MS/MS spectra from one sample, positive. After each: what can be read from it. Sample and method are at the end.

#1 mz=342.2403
# s (> 33 %)
70.0655 [C4H8N+],229.1550 [C11H21N2O3+ (C6H11NO lost)]
# m (8–33 %)
86.0965 [C5H12N+],183.1496 [C10H19N2O+ (C7H13NO3 lost)],211.1445 [C11H19N2O2+ (C6H13NO2 lost)]
# w (≤ 8 %)
67.9858,165.0663,169.8256,228.2767,229.1337,232.8409,324.1815
Result: Putatively diprotin A (C17H31N3O4, [M+H]+): CCC(C)C(N)C(=O)N1CCCC1C(=O)NC(C(=O)O)C(C)CC Stereochemistry is not determined. Eluted at 164 s.

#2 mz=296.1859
# s (> 33 %)
220.1333 [C13H18NO2+ (C3H8O2 lost)]
# m (8–33 %)
152.0709 [C8H10NO2+ (C8H16O2 lost)],278.1740,296.1864 [precursor]
# w (≤ 8 %)
222.1485 [C13H20NO2+ (C3H6O2 lost)]
Result: Likely formula C16H25NO4 ([M+H]+, ion C16H26NO4+). Eluted at 169 s.

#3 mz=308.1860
# s (> 33 %)
204.1385 [C13H18NO+ (C4H8O3 lost)],308.1856 [precursor]
# m (8–33 %)
87.0442 [C4H7O2+],222.1490 [C13H20NO2+ (C4H6O2 lost)]
# w (≤ 8 %)
87.0484,153.0402,284.3442,290.1749 [C17H24NO3+ (H2O lost)]
Result: The ion is C17H26NO4+. Eluted at 169 s.

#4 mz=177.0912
# s (> 33 %)
117.0699 [C9H9+ (C2H4O2 lost)],131.0856,177.0910 [precursor]
# m (8–33 %)
79.0544 [C6H7+ (C5H6O2 lost)],81.0339 [C5H5O+ (C6H8O lost)],91.0543 [C7H7+ (C4H6O2 lost)],93.0699 [C7H9+ (C4H4O2 lost)],133.0649 [C9H9O+ (C2H4O lost)],145.0282,149.0961 [C10H13O+ (CO lost)],159.0803 [C11H11O+ (H2O lost)]
# w (≤ 8 %)
55.0184 [C3H3O+ (C8H10O lost)],57.0340 [C3H5O+ (C8H8O lost)],70.0916,81.0700 [C6H9+ (C5H4O2 lost)],83.0498 [C5H7O+ (C6H6O lost)],95.0491 [C6H7O+ (C5H6O lost)],105.0699 [C8H9+ (C3H4O2 lost)],107.0492 [C7H7O+ (C4H6O lost)],107.0858 [C8H11+ (C3H2O2 lost)],109.0648 [C7H9O+ (C4H4O lost)],115.0543 [C9H7+ (C2H6O2 lost)],117.0335 [C8H5O+ (C3H8O lost)],121.0647 [C8H9O+ (C3H4O lost)],121.1012,135.0803 [C9H11O+ (C2H2O lost)],141.0701 [C11H9+ (2 H2O lost)],149.0595 [C9H9O2+ (C2H4 lost)]
Result: The ion is C11H13O2+. Eluted at 172 s.

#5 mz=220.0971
# s (> 33 %)
105.0700 [C8H9+ (C4H5NO3 lost)],174.0914 [C11H12NO+ (CH2O2 lost)],220.0971 [precursor]
# m (8–33 %)
103.0542 [C8H7+ (C4H7NO3 lost)],107.0491 [C7H7O+ (C5H7NO2 lost)],120.0810 [C8H10N+ (C4H4O3 lost)],129.0698 [C10H9+ (C2H5NO3 lost)],130.0651 [C9H8N+ (C3H6O3 lost)],146.0965 [C10H12N+ (C2H2O3 lost)],156.0808 [C11H10N+ (CH2O2 + H2O lost)]
# w (≤ 8 %)
68.0498 [C4H6N+ (C8H8O3 lost)],72.0447,79.0544 [C6H7+ (C6H7NO3 lost)],91.0544 [C7H7+ (C5H7NO3 lost)],131.0495 [C9H7O+ (C3H7NO2 lost)]
Result: The ion is C12H14NO3+. Eluted at 173 s.

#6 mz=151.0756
# s (> 33 %)
105.0700 [C8H9+ (CH2O2 lost)],107.0492 [C7H7O+ (C2H4O lost)],151.0756 [precursor]
# m (8–33 %)
79.0545 [C6H7+ (C3H4O2 lost)],81.0701 [C6H9+ (C3H2O2 lost)],91.0543 [C7H7+ (C2H4O2 lost)],95.0858 [C7H11+ (C2O2 lost)],109.0649 [C7H9O+ (C2H2O lost)],123.0805 [C8H11O+ (CO lost)],133.0648 [C9H9O+ (H2O lost)]
# w (≤ 8 %)
55.0184,67.0546 [C5H7+ (C4H4O2 lost)],68.9525,81.0337 [C5H5O+ (C4H6O lost)],93.0699,95.0493 [C6H7O+ (C3H4O lost)],107.0857 [C8H11+ (CO2 lost)],109.1012
Result: The ion is C9H11O2+. Eluted at 179 s.
Candidates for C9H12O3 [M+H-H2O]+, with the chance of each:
- 4-(cyclopenten-1-yl)-4-oxobutanoic acid, O=C(O)CCC(=O)C1=CCCC1: 12%
- 3-(4-oxocyclohex-2-en-1-yl)propanoic acid, O=C(O)CCC1C=CC(=O)CC1: 8%
- something else: 80%

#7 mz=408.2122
# s (> 33 %)
86.0966 [C5H12N+]
# m (8–33 %)
152.1073 [C9H14NO+],243.1347 [C11H19N2O4+ (C9H11NO2 lost)],279.1725 [C18H21N3+•],408.2080
# w (≤ 8 %)
69.0702 [C5H9+],120.0815,157.9608,220.1211,341.8559
Result: Likely formula C20H29N3O6 ([M+H]+, ion C20H30N3O6+). Eluted at 186 s.
Candidates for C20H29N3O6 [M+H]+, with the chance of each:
- CC(C)CC(NC(=O)CCC(N)C(=O)O)C(=O)NC(Cc1ccccc1)C(=O)O (in silico): 20%
- CCC(C)C(NC(=O)CCC(N)C(=O)O)C(=O)NC(Cc1ccccc1)C(=O)O: 12%
- something else: 68%

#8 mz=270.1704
# s (> 33 %)
98.0599 [C5H8NO+ (C9H16O3 lost)],144.0656 [C6H10NO3+ (C8H14O lost)],252.1601 [C14H22NO3+ (H2O lost)],270.1702 [precursor]
# m (8–33 %)
67.0546 [C5H7+],109.1012 [C8H13+ (C6H11NO4 lost)],252.1955
# w (≤ 8 %)
79.0794,81.0703 [C6H9+ (C8H15NO4 lost)],178.1216
Result: Tentative composition C14H24NO4+. Eluted at 188 s.

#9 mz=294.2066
# s (> 33 %)
232.1698 [C15H22NO+ (C2H6O2 lost)],294.2063 [precursor]
# m (8–33 %)
124.0758 [C7H10NO+ (C10H18O2 lost)]
# w (≤ 8 %)
122.0600 [C7H8NO+ (C10H20O2 lost)],136.0754,138.0912,140.0707,234.1858 [C15H24NO+ (C2H4O2 lost)],276.1965
Result: The ion is C17H28NO3+. Eluted at 191 s.

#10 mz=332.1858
# s (> 33 %)
332.1862 [precursor]
# m (8–33 %)
87.0441 [C4H7O2+],144.0808 [C10H10N+ (C9H16O4 lost)],228.1384 [C15H18NO+ (C4H8O3 lost)],246.1487 [C15H20NO2+ (C4H6O2 lost)],256.1338 [C16H18NO2+ (C3H8O2 lost)]
# w (≤ 8 %)
111.0293,114.0882
Result: The ion is C19H26NO4+. Eluted at 193 s.

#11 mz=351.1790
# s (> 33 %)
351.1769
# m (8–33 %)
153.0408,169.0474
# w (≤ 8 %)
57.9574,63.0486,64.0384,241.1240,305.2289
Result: Not annotated. Eluted at 200 s.

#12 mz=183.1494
# s (> 33 %)
72.0811 [C4H10N+ (C6H9NO lost)]
# m (8–33 %)
57.0703 [C4H9+ (C6H10N2O lost)],113.9640,155.0856
# w (≤ 8 %)
55.0634,95.0856 [C7H11+ (C3H8N2O lost)],105.0697,109.1320,118.9674,123.0807 [C8H11O+ (C2H8N2 lost)],137.0961,141.0694,156.1387 [C9H18NO+ (HCN lost)],165.0670,165.0918
Result: Likely formula C10H18N2O ([M+H]+, ion C10H19N2O+). Eluted at 203 s.

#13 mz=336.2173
# s (> 33 %)
274.1806 [C17H24NO2+ (C2H6O2 lost)],336.2173 [precursor]
# m (8–33 %)
87.0441 [C4H7O2+],166.0859 [C9H12NO2+ (C10H18O2 lost)],182.0813 [C9H12NO3+ (C10H18O lost)],188.1432 [C13H18N+ (C6H12O4 lost)],292.1900 [C17H26NO3+ (C2H4O lost)],318.2063 [C19H28NO3+ (H2O lost)]
# w (≤ 8 %)
53.9471,74.9832,229.2510
Result: The ion is C19H30NO4+. Eluted at 203 s.

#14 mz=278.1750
# s (> 33 %)
232.1696 [C15H22NO+ (CH2O2 lost)]
# m (8–33 %)
120.0808 [C8H10N+ (C8H14O3 lost)],214.1588 [C15H20N+ (CH2O2 + H2O lost)],278.1747 [precursor]
# w (≤ 8 %)
119.0729
Result: Likely formula C16H23NO3 ([M+H]+, ion C16H24NO3+). Eluted at 216 s.
Candidates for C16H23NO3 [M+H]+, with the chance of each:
- CCCCCC(=O)CNC(Cc1ccccc1)C(=O)O (in silico): 18%
- something else: 82%

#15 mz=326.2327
# s (> 33 %)
266.2115 [C16H28NO2+ (C2H4O2 lost)],326.2338 [precursor]
# m (8–33 %)
60.0448 [C2H6NO+],121.1014,125.0962 [C8H13O+],248.2006 [C16H26NO+ (C2H6O3 lost)],249.1845 [C16H25O2+ (C2H7NO2 lost)],308.2229 [C18H30NO3+ (H2O lost)]
# w (≤ 8 %)
58.9185,67.0546,79.0294,79.0545 [C6H7+],81.0700 [C6H9+],83.0863 [C6H11+],93.0700 [C7H9+],97.1011 [C7H13+],107.0856 [C8H11+],109.1016 [C8H13+],110.0963 [C7H12N+],119.0856 [C9H11+],122.0960 [C8H12N+],178.0764,231.1741 [C16H23O+ (C2H9NO3 lost)],264.1957 [C16H26NO2+ (C2H6O2 lost)],270.9262,270.9550
Result: The ion is C18H32NO4+. Eluted at 219 s.

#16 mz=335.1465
# s (> 33 %)
335.1463 [precursor]
# m (8–33 %)
99.0439 [C5H7O2+],317.1368 [C16H22NaO5+ (H2O lost)]
# w (≤ 8 %)
68.0949,151.9494
Result: The ion is C16H24NaO6+. Eluted at 220 s.

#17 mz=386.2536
# s (> 33 %)
98.0601 [C5H8NO+],112.0756 [C6H10NO+],158.1176 [C8H16NO2+],200.1283 [C10H18NO3+ (C10H18O3 lost)],258.1701 [C13H24NO4+ (C7H12O2 lost)],300.1803 [C15H26NO5+ (C5H10O lost)]
# m (8–33 %)
86.0603 [C4H8NO+],87.0440 [C4H7O2+],109.1010 [C8H13+],111.0804 [C7H11O+],119.0857 [C9H11+],126.0551 [C6H8NO2+],130.0862 [C6H12NO2+],137.0959 [C9H13O+],140.1073 [C8H14NO+],173.1171 [C9H17O3+],211.1327 [C12H19O3+ (C8H17NO3 lost)],214.1435 [C11H20NO3+ (C9H16O3 lost)],222.1494 [C13H20NO2+ (C7H16O4 lost)],386.2556 [precursor]
# w (≤ 8 %)
67.0546 [C5H7+],71.0495 [C4H7O+],72.0811 [C4H10N+],81.0699 [C6H9+],97.1012 [C7H13+],125.0961 [C8H13O+],154.1228 [C9H16NO+],265.1800 [C16H25O3+ (C4H11NO3 lost)]
Result: Likely formula C20H35NO6 ([M+H]+, ion C20H36NO6+). Eluted at 222 s.

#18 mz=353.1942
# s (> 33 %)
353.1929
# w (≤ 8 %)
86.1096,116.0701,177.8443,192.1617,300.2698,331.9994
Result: Unknown. Eluted at 223 s.

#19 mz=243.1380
# s (> 33 %)
183.1171 [C14H15+ (C2H4O2 lost)],243.1381 [precursor]
# m (8–33 %)
117.0697 [C9H9+ (C7H10O2 lost)],129.0699 [C10H9+ (C6H10O2 lost)],141.0699 [C11H9+ (C5H10O2 lost)],143.0858 [C11H11+ (C5H8O2 lost)],145.0648 [C10H9O+ (C6H10O lost)],155.0854 [C12H11+ (C4H8O2 lost)],159.0801 [C11H11O+ (C5H8O lost)],169.1008 [C13H13+ (C3H6O2 lost)],197.1326 [C15H17+ (CH2O2 lost)],199.1122 [C14H15O+ (C2H4O lost)],215.1428 [C15H19O+ (CO lost)],225.1274 [C16H17O+ (H2O lost)]
# w (≤ 8 %)
79.0544 [C6H7+ (C10H12O2 lost)],93.0696 [C7H9+ (C9H10O2 lost)],105.0697 [C8H9+ (C8H10O2 lost)],131.0858,136.0609,139.0244,145.1017,161.0962 [C11H13O+ (C5H6O lost)],171.1170 [C13H15+ (C3H4O2 lost)],171.8523,201.0909 [C13H13O2+ (C3H6 lost)],207.1167 [C16H15+ (2 H2O lost)]
Result: The ion is C16H19O2+. Eluted at 224 s.

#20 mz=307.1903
# s (> 33 %)
289.1795 [C18H25O3+ (H2O lost)],307.1897 [precursor]
# m (8–33 %)
55.0548 [C4H7+],57.0338 [C3H5O+],67.0546 [C5H7+],69.0702 [C5H9+],79.0544 [C6H7+],81.0336 [C5H5O+],81.0700 [C6H9+],93.0701 [C7H9+],95.0491 [C6H7O+],95.0852 [C7H11+],97.0647 [C6H9O+],97.1011 [C7H13+],105.0699 [C8H9+],107.0489 [C7H7O+],107.0852 [C8H11+],109.0647 [C7H9O+ (C11H18O3 lost)],117.0698 [C9H9+ (C9H18O4 lost)],119.0854 [C9H11+ (C9H16O4 lost)],121.0646 [C8H9O+ (C10H18O3 lost)],123.0806 [C8H11O+ (C10H16O3 lost)],131.0854,135.0805 [C9H11O+ (C9H16O3 lost)],137.0458,147.0809 [C10H11O+ (C8H16O3 lost)],161.0961 [C11H13O+ (C7H14O3 lost)],289.1437
Result: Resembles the [M+H-H2O]+ spectrum of FA 18:3;O2 (m/z 293.2111); the precursor differs by +O -H2. Ion formula C18H27O4+. The scaffold is a hypothesis. Eluted at 227 s.

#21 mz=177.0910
# s (> 33 %)
117.0698 [C9H9+ (C2H4O2 lost)],131.0855,177.0910 [precursor]
# m (8–33 %)
91.0542 [C7H7+ (C4H6O2 lost)],93.0699 [C7H9+ (C4H4O2 lost)],133.0647 [C9H9O+ (C2H4O lost)],135.0804 [C9H11O+ (C2H2O lost)],149.0961 [C10H13O+ (CO lost)],159.0804 [C11H11O+ (H2O lost)]
# w (≤ 8 %)
55.0184,79.0544 [C6H7+ (C5H6O2 lost)],81.0700,95.0492 [C6H7O+ (C5H6O lost)],105.0699 [C8H9+ (C3H4O2 lost)],107.0491 [C7H7O+ (C4H6O lost)],107.0856 [C8H11+ (C3H2O2 lost)],121.0648,121.1011,129.0696,159.1165
Result: The ion is C11H13O2+. Eluted at 227 s.

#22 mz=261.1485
# s (> 33 %)
261.1486 [precursor]
# m (8–33 %)
79.0543 [C6H7+ (C10H14O3 lost)],81.0700 [C6H9+ (C10H12O3 lost)],91.0542 [C7H7+ (C9H14O3 lost)],93.0700 [C7H9+ (C9H12O3 lost)],95.0490 [C6H7O+ (C10H14O2 lost)],105.0699 [C8H9+ (C8H12O3 lost)],109.0648 [C7H9O+ (C9H12O2 lost)],117.0698 [C9H9+ (C7H12O3 lost)],119.0856 [C9H11+ (C7H10O3 lost)],121.0646 [C8H9O+ (C8H12O2 lost)],131.0855,133.1013,135.0803 [C9H11O+ (C7H10O2 lost)],143.0856 [C11H11+ (C5H10O3 lost)],145.0646 [C10H9O+ (C6H12O2 lost)],145.1010,147.0806 [C10H11O+ (C6H10O2 lost)],159.0808 [C11H11O+ (C5H10O2 lost)],161.0961 [C11H13O+ (C5H8O2 lost)],163.0749 [C10H11O2+ (C6H10O lost)],173.0956 [C12H13O+ (C4H8O2 lost)],183.1170 [C14H15+ (C2H6O3 lost)],197.1321 [C15H17+ (CH2O2 + H2O lost)],201.1270 [C14H17O+ (C2H4O2 lost)],215.1431 [C15H19O+ (CH2O2 lost)],225.1277 [C16H17O+ (2 H2O lost)],243.1381 [C16H19O2+ (H2O lost)]
Result: The ion is C16H21O3+. Eluted at 228 s.

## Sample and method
Source given for the study: environmental samples
Mass spectrometer: Q Exactive
Sample: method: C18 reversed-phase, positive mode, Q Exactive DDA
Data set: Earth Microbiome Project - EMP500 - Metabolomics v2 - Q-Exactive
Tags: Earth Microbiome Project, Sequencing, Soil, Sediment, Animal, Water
